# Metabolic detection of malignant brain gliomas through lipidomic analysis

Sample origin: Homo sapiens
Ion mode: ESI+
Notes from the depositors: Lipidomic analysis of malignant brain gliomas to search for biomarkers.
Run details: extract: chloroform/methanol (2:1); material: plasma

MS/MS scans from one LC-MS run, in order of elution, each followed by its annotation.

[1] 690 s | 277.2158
{277.2162(1.00) = precursor, 179.1429(0.17) = C12H19O+ loss of C6H10O, 163.1119(0.13) = C11H15O+, 161.1322(0.15) = C12H17+, 151.1120(0.20) = C10H15O+, 149.1326(0.20) = C11H17+, 147.1169(0.13) = C11H15+, 135.1171(0.33) = C10H15+, 121.1015(0.30) = C9H13+, 119.0859(0.15) = C9H11+, 107.0860(0.40) = C8H11+, 105.0704(0.17) = C8H9+, 99.0810(0.16) = C6H11O+, 95.0861(0.27) = C7H11+, 93.0704(0.71) = C7H9+, 91.0548(0.20) = C7H7+, 81.0705(0.40) = C6H9+, 81.0341(0.16) = C5H5O+, 79.0550(0.46) = C6H7+, 71.0863(0.21) = C5H11+, 69.0706(0.19) = C5H9+, 67.0550(0.32) = C5H7+}
Which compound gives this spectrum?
Ion formula C18H29O2+; adduct and structure open.

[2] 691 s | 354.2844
{175.1329(0.07) = C9H19O3+, 163.1328(0.03), 119.0705(0.03), 104.0792(0.03), 103.0758(1.00) = C5H11O2+, 101.0966(0.03), 89.0603(0.03), 87.0447(0.12) = C4H7O2+, 59.0500(0.22) = C3H7O+}
What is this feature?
Ion C17H40NO6+, likely [M+NH4]+ of C17H36O6; structure open. Class: Organooxygen compounds.
Chance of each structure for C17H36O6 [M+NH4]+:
42% CCCCOCCOCCOCOCCOCCOCCCC
58% not listed

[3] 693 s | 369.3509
{369.3515(1.00) = precursor, 203.1794(0.07) = C15H23+, 175.1482(0.15) = C13H19+, 161.1324(0.33) = C12H17+, 149.1326(0.14) = C11H17+, 147.1169(0.38) = C11H15+, 135.1170(0.24) = C10H15+, 133.1015(0.12) = C10H13+, 123.1170(0.12) = C9H15+, 121.1014(0.12) = C9H13+, 119.0858(0.10) = C9H11+, 109.1016(0.25) = C8H13+, 107.0859(0.12) = C8H11+, 105.0703(0.10) = C8H9+, 97.1017(0.08) = C7H13+, 95.0861(0.33) = C7H11+, 93.0705(0.10) = C7H9+, 83.0862(0.15) = C6H11+, 81.0705(0.29) = C6H9+, 71.0863(0.08) = C5H11+, 69.0706(0.12) = C5H9+, 67.0550(0.08) = C5H7+}
Annotation?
Ion formula C27H45+; adduct and structure open. Class: Steroids and steroid derivatives. Possibly formed in the source.

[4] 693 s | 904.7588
{853.7271(0.35), 613.4844(0.21), 575.5029(0.49) = C37H67O4+, 293.2111(0.50) = C18H29O3+, 277.2162(0.35) = C18H29O2+, 261.2210(0.27) = C18H29O+, 184.0734(0.27), 135.1170(0.31) = C10H15+, 121.1015(0.36) = C9H13+, 109.1016(0.41) = C8H13+, 107.0860(0.35) = C8H11+, 97.1017(0.23) = C7H13+, 95.0860(0.93) = C7H11+, 93.0704(0.64) = C7H9+, 91.0548(0.28) = C7H7+, 88.1127(0.28), 83.0862(0.41) = C6H11+, 81.0705(1.00) = C6H9+, 79.0549(0.49) = C6H7+, 71.0863(0.30) = C5H11+, 69.0706(0.53) = C5H9+, 67.0550(0.79) = C5H7+}
Which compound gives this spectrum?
Ion formula C55H102NO8+; adduct and structure open.

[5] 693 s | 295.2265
{278.2192(0.16), 277.2162(1.00) = C18H29O2+ loss of H2O, 179.1429(0.19) = C12H19O+, 161.1324(0.16) = C12H17+, 151.1118(0.41) = C10H15O+, 147.1170(0.13) = C11H15+, 135.1170(0.13) = C10H15+, 133.1012(0.15) = C10H13+, 125.0963(0.16) = C8H13O+, 109.1016(0.16) = C8H13+, 107.0859(0.28) = C8H11+, 105.0703(0.15) = C8H9+, 97.1017(0.17) = C7H13+, 95.0860(0.20) = C7H11+, 95.0497(0.20) = C6H7O+, 93.0704(0.32) = C7H9+, 81.0705(0.36) = C6H9+, 81.0341(0.26) = C5H5O+, 79.0549(0.26) = C6H7+, 71.0862(0.21) = C5H11+, 69.0706(0.26) = C5H9+, 67.0550(0.43) = C5H7+}
What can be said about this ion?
Ion formula C18H31O3+; adduct and structure open. Class: Fatty Acyls.

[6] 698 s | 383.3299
{383.3307(1.00) = precursor, 365.3203(0.02) = C27H41+ loss of H2O, 247.2418(0.02) = C18H31+, 159.1170(0.01) = C12H15+, 157.1012(0.05) = C12H13+, 149.1329(0.02) = C11H17+, 147.1167(0.02) = C11H15+, 145.1015(0.02) = C11H13+, 135.1172(0.03) = C10H15+, 121.1015(0.02) = C9H13+, 109.1015(0.03) = C8H13+, 107.0859(0.03) = C8H11+, 107.0496(0.06) = C7H7O+, 105.0703(0.02) = C8H9+, 95.0860(0.07) = C7H11+, 93.0705(0.03) = C7H9+, 83.0862(0.02) = C6H11+, 81.0705(0.29) = C6H9+, 79.0549(0.02) = C6H7+, 71.0863(0.02) = C5H11+, 69.0707(0.02) = C5H9+, 67.0549(0.02) = C5H7+}
What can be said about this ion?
Ion C27H43O+, likely [M+H]+ of C27H42O; structure open. Class: Steroids and steroid derivatives.
Chance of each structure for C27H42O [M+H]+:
16% 3,5-cholestadien-7-one, CC(C)CCCC(C)C1CCC2C3C(=O)C=C4C=CCCC4(C)C3CCC12C
15% CC(C)CCCC(C)C1CCC2C3=CC=C4CC(=O)CCC4(C)C3CCC21C
69% not listed

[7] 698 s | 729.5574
{403.3129(0.19), 399.3622(0.66) = C28H47O+, 370.3549(0.43), 369.3514(1.00) = C27H45+, 368.3391(0.19), 367.3358(0.88) = C27H43+, 295.2268(0.33) = C18H31O3+, 277.2161(0.44) = C18H29O2+, 167.1067(0.18) = C10H15O2+, 161.1325(0.39) = C12H17+, 159.1168(0.26) = C12H15+, 147.1168(0.42) = C11H15+, 135.1170(0.28) = C10H15+, 133.1015(0.22) = C10H13+, 109.1015(0.34) = C8H13+, 107.0859(0.21) = C8H11+, 105.0703(0.19) = C8H9+, 95.0860(0.47) = C7H11+, 83.0861(0.18) = C6H11+, 81.0705(0.40) = C6H9+, 69.0706(0.18) = C5H9+, 59.0612(0.37)}
Which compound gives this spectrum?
Ion C47H78KO3+, likely [M+K]+ of C47H78O3; structure open. Class: Steroids and steroid derivatives. Another ion of the same compound would help confirm this.

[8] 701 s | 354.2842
{175.1328(0.07) = C9H19O3+, 163.1329(0.03), 119.0705(0.03), 104.0791(0.04), 103.0758(1.00) = C5H11O2+, 101.0965(0.03), 89.0603(0.03), 87.0447(0.12) = C4H7O2+, 59.0500(0.22) = C3H7O+}
What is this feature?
Ion C17H40NO6+, likely [M+NH4]+ of C17H36O6; structure open. Class: Organooxygen compounds.
Chance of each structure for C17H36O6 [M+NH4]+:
42% CCCCOCCOCCOCOCCOCCOCCCC
58% not listed

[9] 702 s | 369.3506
{369.3513(1.00) = precursor, 189.1638(0.08) = C14H21+, 175.1479(0.17) = C13H19+, 161.1324(0.34) = C12H17+, 149.1324(0.16) = C11H17+, 147.1168(0.37) = C11H15+, 135.1169(0.28) = C10H15+, 133.1012(0.13) = C10H13+, 123.1169(0.12) = C9H15+, 121.1014(0.13) = C9H13+, 119.0857(0.13) = C9H11+, 109.1015(0.32) = C8H13+, 107.0858(0.14) = C8H11+, 105.0703(0.14) = C8H9+, 97.1017(0.10) = C7H13+, 95.0860(0.36) = C7H11+, 93.0704(0.14) = C7H9+, 83.0861(0.18) = C6H11+, 81.0705(0.35) = C6H9+, 71.0863(0.08) = C5H11+, 69.0706(0.14) = C5H9+, 67.0549(0.13) = C5H7+}
Which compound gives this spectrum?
Ion formula C27H45+; adduct and structure open. Class: Steroids and steroid derivatives. Possibly formed in the source.

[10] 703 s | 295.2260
{277.2162(1.00) = C18H29O2+ loss of H2O, 179.1432(0.21) = C12H19O+, 163.1116(0.34) = C11H15O+, 161.1325(0.22) = C12H17+, 151.1118(0.73) = C10H15O+, 135.1170(0.26) = C10H15+, 133.1014(0.18) = C10H13+, 121.1014(0.29) = C9H13+, 119.0859(0.19) = C9H11+, 109.1015(0.33) = C8H13+, 107.0859(0.38) = C8H11+, 99.0810(0.55) = C6H11O+, 97.1017(0.23) = C7H13+, 95.0860(0.39) = C7H11+, 93.0704(0.53) = C7H9+, 91.0548(0.21) = C7H7+, 83.0862(0.26) = C6H11+, 81.0705(0.56) = C6H9+, 79.0549(0.36) = C6H7+, 71.0863(0.63) = C5H11+, 69.0706(0.23) = C5H9+, 67.0550(0.72) = C5H7+}
What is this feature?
Ion formula C18H31O3+; adduct and structure open.

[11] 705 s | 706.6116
{370.3545(0.19), 369.3514(1.00) = C27H45+, 175.1481(0.13) = C13H19+, 161.1324(0.28) = C12H17+, 149.1325(0.11) = C11H17+, 147.1168(0.33) = C11H15+, 135.1169(0.19) = C10H15+, 133.1014(0.10) = C10H13+, 123.1170(0.10) = C9H15+, 121.1014(0.11) = C9H13+, 119.0857(0.09) = C9H11+, 109.1015(0.22) = C8H13+, 107.0859(0.10) = C8H11+, 105.0703(0.10) = C8H9+, 97.1017(0.07) = C7H13+, 95.0860(0.25) = C7H11+, 93.0704(0.09) = C7H9+, 83.0861(0.12) = C6H11+, 81.0705(0.22) = C6H9+, 71.0862(0.07) = C5H11+, 69.0706(0.09) = C5H9+, 67.0550(0.08) = C5H7+}
Which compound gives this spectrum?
Lipid CE 20:4;O (C47H76O3, [M+NH4]+); chains and positions are not fixed.

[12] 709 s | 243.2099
{243.2106(1.00) = precursor, 187.1481(0.11) = C14H19+ loss of C4H8, 173.1325(0.07) = C13H17+ loss of C5H10, 161.1325(0.20) = C12H17+ loss of C6H10, 159.1166(0.04) = C12H15+ loss of C6H12, 149.1325(0.08) = C11H17+ loss of C7H10, 147.1169(0.24) = C11H15+ loss of C7H12, 145.1014(0.04) = C11H13+ loss of C7H14, 135.1170(0.18) = C10H15+, 133.1015(0.11) = C10H13+, 121.1014(0.08) = C9H13+, 119.0859(0.06) = C9H11+, 113.0600(0.03), 109.1016(0.13) = C8H13+, 107.0860(0.09) = C8H11+, 105.0702(0.08) = C8H9+, 95.0861(0.17) = C7H11+, 93.0703(0.05) = C7H9+, 91.0546(0.04) = C7H7+, 81.0705(0.12) = C6H9+, 79.0550(0.04) = C6H7+, 67.0551(0.05) = C5H7+}
Annotation?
Ion formula C18H27+; adduct and structure open.

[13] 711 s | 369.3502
{369.3514(1.00) = precursor, 215.1799(0.09) = C16H23+, 175.1481(0.14) = C13H19+, 161.1325(0.43) = C12H17+, 149.1326(0.16) = C11H17+, 147.1169(0.48) = C11H15+, 135.1170(0.27) = C10H15+, 133.1013(0.16) = C10H13+, 123.1169(0.16) = C9H15+, 121.1014(0.15) = C9H13+, 119.0858(0.14) = C9H11+, 109.1016(0.34) = C8H13+, 107.0860(0.15) = C8H11+, 105.0705(0.15) = C8H9+, 97.1018(0.09) = C7H13+, 95.0861(0.38) = C7H11+, 93.0704(0.15) = C7H9+, 83.0861(0.19) = C6H11+, 81.0705(0.38) = C6H9+, 71.0863(0.08) = C5H11+, 69.0705(0.15) = C5H9+, 67.0549(0.13) = C5H7+}
Identity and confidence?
Ion formula C27H45+; adduct and structure open. Class: Steroids and steroid derivatives. Possibly formed in the source.

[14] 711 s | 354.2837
{354.2838(0.02) = precursor, 175.1329(0.06) = C9H19O3+, 163.1327(0.03), 119.0705(0.03), 104.0790(0.03), 103.0757(1.00) = C5H11O2+, 101.0965(0.03), 89.0601(0.02), 87.0446(0.12) = C4H7O2+, 59.0499(0.22) = C3H7O+}
Identity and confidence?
Ion C17H40NO6+, likely [M+NH4]+ of C17H36O6; structure open. Class: Organooxygen compounds.
Chance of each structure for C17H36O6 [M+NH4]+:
42% CCCCOCCOCCOCOCCOCCOCCCC
58% not listed

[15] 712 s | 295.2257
{277.2161(1.00) = C18H29O2+ loss of H2O, 179.1430(0.50) = C12H19O+, 161.1325(0.19) = C12H17+, 151.1118(0.48) = C10H15O+, 147.1169(0.16) = C11H15+, 135.1170(0.24) = C10H15+, 133.1013(0.21) = C10H13+, 121.1014(0.19) = C9H13+, 109.1016(0.16) = C8H13+, 107.0859(0.30) = C8H11+, 105.0704(0.15) = C8H9+, 99.0809(0.19) = C6H11O+, 95.0860(0.27) = C7H11+, 95.0497(0.29) = C6H7O+, 93.0704(0.45) = C7H9+, 91.0547(0.15) = C7H7+, 81.0705(0.41) = C6H9+, 81.0341(0.29) = C5H5O+, 79.0549(0.30) = C6H7+, 71.0862(0.28) = C5H11+, 69.0706(0.30) = C5H9+, 67.0550(0.34) = C5H7+}
Which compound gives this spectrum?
Ion formula C18H31O3+; adduct and structure open.

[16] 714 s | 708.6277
{370.3541(0.16), 369.3517(1.00) = C27H45+, 295.2272(0.25) = C18H31O3+, 277.2162(0.12) = C18H29O2+, 215.1805(0.05) = C16H23+, 175.1483(0.08) = C13H19+, 161.1324(0.15) = C12H17+, 149.1328(0.06) = C11H17+, 147.1169(0.20) = C11H15+, 135.1170(0.11) = C10H15+, 133.1013(0.05) = C10H13+, 123.1169(0.05) = C9H15+, 121.1016(0.06) = C9H13+, 109.1016(0.12) = C8H13+, 107.0860(0.05) = C8H11+, 105.0705(0.05) = C8H9+, 97.1017(0.05) = C7H13+, 95.0861(0.13) = C7H11+, 91.9360(0.04), 83.0861(0.05) = C6H11+, 81.0706(0.13) = C6H9+, 69.0708(0.04)}
Which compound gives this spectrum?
Ion C47H82NO3+, likely [M+NH4]+ of C47H78O3; structure open. Class: Steroids and steroid derivatives.

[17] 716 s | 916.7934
{882.7634(0.42), 881.7587(0.84) = C57H101O6+ loss of H2O + NH3, 603.5350(0.66) = C39H71O4+, 600.5063(0.32), 599.5038(1.00) = C39H67O4+, 339.2893(0.22) = C21H39O3+, 261.2212(0.87) = C18H29O+, 243.2107(0.30) = C18H27+, 163.1481(0.22) = C12H19+, 149.1326(0.33) = C11H17+, 135.1170(0.40) = C10H15+, 121.1014(0.58) = C9H13+, 109.1016(0.43) = C8H13+, 107.0860(0.48) = C8H11+, 97.1017(0.30) = C7H13+, 95.0860(0.88) = C7H11+, 93.0704(0.68) = C7H9+, 83.0861(0.37) = C6H11+, 81.0705(0.93) = C6H9+, 79.0549(0.49) = C6H7+, 69.0706(0.52) = C5H9+, 67.0550(0.73) = C5H7+}
What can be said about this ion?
Ion formula C57H106NO7+; adduct and structure open. Class: Glycerolipids.

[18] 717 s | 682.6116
{386.3497(0.18), 385.3462(1.00) = C27H45O+, 368.3392(0.10), 367.3358(0.46) = C27H43+, 173.1324(0.10) = C13H17+, 161.1325(0.10) = C12H17+, 159.1169(0.22) = C12H15+, 149.1325(0.14) = C11H17+, 147.1169(0.13) = C11H15+, 135.1169(0.14) = C10H15+, 133.1013(0.11) = C10H13+, 123.1170(0.09) = C9H15+, 121.1014(0.13) = C9H13+, 109.1015(0.22) = C8H13+, 107.0859(0.13) = C8H11+, 105.0703(0.09) = C8H9+, 95.0860(0.33) = C7H11+, 93.0704(0.10) = C7H9+, 83.0861(0.12) = C6H11+, 81.0705(0.27) = C6H9+, 69.0706(0.11) = C5H9+, 67.0549(0.10) = C5H7+}
Identity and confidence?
Ion C45H80NO3+, likely [M+NH4]+ of C45H76O3; structure open. Class: Steroids and steroid derivatives.

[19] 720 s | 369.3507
{369.3514(1.00) = precursor, 189.1640(0.07) = C14H21+, 175.1482(0.16) = C13H19+, 161.1325(0.42) = C12H17+, 149.1325(0.16) = C11H17+, 147.1168(0.40) = C11H15+, 135.1169(0.30) = C10H15+, 133.1013(0.17) = C10H13+, 123.1170(0.13) = C9H15+, 121.1014(0.11) = C9H13+, 119.0855(0.14) = C9H11+, 109.1015(0.30) = C8H13+, 107.0859(0.13) = C8H11+, 105.0704(0.12) = C8H9+, 97.1016(0.11) = C7H13+, 95.0860(0.36) = C7H11+, 93.0704(0.13) = C7H9+, 83.0862(0.14) = C6H11+, 81.0705(0.34) = C6H9+, 71.0863(0.07) = C5H11+, 69.0706(0.14) = C5H9+, 67.0549(0.11) = C5H7+}
Which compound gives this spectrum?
Ion formula C27H45+; adduct and structure open. Class: Steroids and steroid derivatives. Possibly formed in the source.

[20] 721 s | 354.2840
{175.1330(0.06) = C9H19O3+, 163.1328(0.04), 119.0706(0.03), 104.0791(0.04), 103.0758(1.00) = C5H11O2+, 101.0966(0.03), 89.0603(0.03), 87.0447(0.11) = C4H7O2+, 59.0500(0.23) = C3H7O+, 57.0707(0.02)}
What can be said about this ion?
Ion C17H40NO6+, likely [M+NH4]+ of C17H36O6; structure open. Class: Organooxygen compounds.
Chance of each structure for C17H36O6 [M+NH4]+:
42% CCCCOCCOCCOCOCCOCCOCCCC
58% not listed
